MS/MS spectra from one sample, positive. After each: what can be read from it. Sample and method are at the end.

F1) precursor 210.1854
79.0545	21	C6H7+ (loss of C7H17NO)
81.0702	101	C6H9+ (loss of C7H15NO)
83.0857	36	C6H11+ (loss of C7H13NO)
93.0700	37	C7H9+ (loss of C6H15NO)
95.0856	136	C7H11+ (loss of C6H13NO)
97.0648	19	C6H9O+ (loss of C7H15N)
97.1011	17	C7H13+ (loss of C6H11NO)
98.0966	19	C6H12N+ (loss of C7H12O)
105.0701	15	C8H9+ (loss of C5H15NO)
107.0857	29	C8H11+ (loss of C5H13NO)
109.1014	42	C8H13+ (loss of C5H11NO)
111.0807	18	C7H11O+ (loss of C6H13N)
114.0914	55	C6H12NO+ (loss of C7H12)
119.0859	15
121.1011	26	C9H13+ (loss of C4H11NO)
133.1015	31	C10H13+ (loss of C3H11NO)
134.1047	17
139.1233	16
146.0300	67
147.1163	13	C11H15+ (loss of C2H9NO)
163.1485	34	C12H19+ (loss of CH5NO)
167.1548	15
168.0777	18
175.1482	22	C13H19+ (loss of H2O + NH3)
182.1904	15	C12H24N+ (loss of CO)
192.1745	20	C13H22N+ (loss of H2O)
194.1262	55
210.1855	999	C13H24NO+ (precursor)
Best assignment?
The ion is C13H24NO+. (p = 0.99). tR 9.2 min.

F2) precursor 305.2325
83.0856	42	C6H11+
88.0761	50
89.0599	74	C4H9O2+
95.0855	44	C7H11+
97.1014	64	C7H13+
107.0702	82	C4H11O3+ (loss of C12H22O2)
107.0854	50	C8H11+ (loss of C8H22O5)
125.0964	52	C8H13O+ (loss of C8H20O4)
163.1328	108	C8H19O3+ (loss of C8H14O2)
187.1330	999	C10H19O3+ (loss of C6H14O2)
257.2671	278
282.1078	50
287.1645	45
287.2017	55
Which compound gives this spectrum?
Likely formula C16H32O5 ([M+H]+, ion C16H33O5+). (p = 0.97). tR 9.2 min.
Candidates for C16H32O5 [M+H]+, with the chance of each: CCCCOCCOCCOC(=O)CCCCCCCO (in silico) 0.13 | not listed 0.87

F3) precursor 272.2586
86.0602	55	C4H8NO+ (loss of C12H26O)
100.0758	136	C5H10NO+ (loss of C11H24O)
254.2481	999	C16H32NO+ (loss of H2O)
272.2589	307	C16H34NO2+ (precursor)
What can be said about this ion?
Likely formula C16H33NO2 ([M+H]+, ion C16H34NO2+). (p = 0.80). tR 8.8 min.
Candidates for C16H33NO2 [M+H]+, with the chance of each: CCCCCCCCCCCCN1CCOC(O)C1 (in silico) 0.11 | not listed 0.89

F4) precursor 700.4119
81.0700	52	C6H9+
89.0599	140	C4H9O2+
99.0442	999	C5H7O2+
99.0805	62	C6H11O+
133.0861	116	C6H13O3+
357.1911	47	C18H29O7+
What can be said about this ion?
Likely formula C32H58O15 ([M+NH4]+, ion C32H62NO15+). Likely class: Carboxylic acids and derivatives. (p = 0.99). tR 8.6 min.

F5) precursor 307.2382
214.1521	56
261.2329	216	C17H29N2+ (loss of CH2O2)
289.2278	999	C18H29N2O+ (loss of H2O)
307.2384	609	C18H31N2O2+ (precursor)
Identity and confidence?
The ion is C18H31N2O2+. (p = 0.99). tR 9.0 min.

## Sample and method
Source given for the study: environmental samples
Instrument: Q Exactive
Setting: coral reef
Material: reef water dissolved organic matter
Dataset: Moorea2021 Diel PearlJam Recharge
